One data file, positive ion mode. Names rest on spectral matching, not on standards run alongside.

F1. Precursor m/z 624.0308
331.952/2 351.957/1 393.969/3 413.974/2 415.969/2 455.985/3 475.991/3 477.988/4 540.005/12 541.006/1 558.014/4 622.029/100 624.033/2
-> Not annotated. tR 0.6 min.

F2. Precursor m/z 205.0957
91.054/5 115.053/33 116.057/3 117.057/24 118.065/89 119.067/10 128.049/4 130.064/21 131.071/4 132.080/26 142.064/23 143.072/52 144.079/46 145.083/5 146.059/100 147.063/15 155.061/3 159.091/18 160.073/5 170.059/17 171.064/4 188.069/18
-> Tryptophan, C11H12N2O2, [M+H]+, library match (level 2). SMILES NC(Cc1c[nH]c2ccccc12)C(=O)O. tR 0.7 min.
Peak formulas, by exact mass: 91.054: C7H7+; 115.053: C9H7+; 117.057: C8H7N+•; 118.065: C8H8N+ (*c1c[nH]c2ccccc12); 130.064: C9H8N+ indolylmethyl (quinolinium); 132.080: C9H10N+ (*Cc1c[nH]c2ccccc12); 142.064: C10H8N+; 143.072: C10H9N+•; 146.059: C9H8NO+; 159.091: C10H11N2+ tryptophan immonium; 170.059: C11H8NO+; 188.069: C11H10NO2+

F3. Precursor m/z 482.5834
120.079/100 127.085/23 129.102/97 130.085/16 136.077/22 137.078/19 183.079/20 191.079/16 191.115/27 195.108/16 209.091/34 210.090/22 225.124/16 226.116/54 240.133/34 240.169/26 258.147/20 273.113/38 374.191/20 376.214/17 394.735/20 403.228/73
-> No annotation. tR 3.1 min.

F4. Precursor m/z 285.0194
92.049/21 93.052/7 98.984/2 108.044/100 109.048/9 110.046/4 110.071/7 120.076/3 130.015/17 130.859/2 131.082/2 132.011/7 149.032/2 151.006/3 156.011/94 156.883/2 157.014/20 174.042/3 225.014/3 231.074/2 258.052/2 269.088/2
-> [M+H]+ of C10H9ClN4O2S. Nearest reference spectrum Sulfachloropyridazine, Nc1ccc(S(=O)(=O)Nc2ccc(Cl)nn2)cc1; the fit is partial, so an isomer is as likely. The spectrum does not separate it from Sulfaclozine (Nc1ccc(S(=O)(=O)Nc2cncc(Cl)n2)cc1). tR 3.4 min.
Peak formulas, by exact mass: 92.049: C6H6N+; 108.044: C6H6NO+; 156.011: C6H6NO2S+

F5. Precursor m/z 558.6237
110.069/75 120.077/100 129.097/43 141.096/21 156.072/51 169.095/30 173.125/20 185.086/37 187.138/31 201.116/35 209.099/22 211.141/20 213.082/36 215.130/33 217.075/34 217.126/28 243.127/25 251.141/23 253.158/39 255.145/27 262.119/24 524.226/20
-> No confident match or formula. tR 4.5 min.

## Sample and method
Sample origin: Homo sapiens
Acquired on: maXis
Material: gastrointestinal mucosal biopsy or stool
Method: aqueous extract, maXis
Project: Human dataset
MassIVE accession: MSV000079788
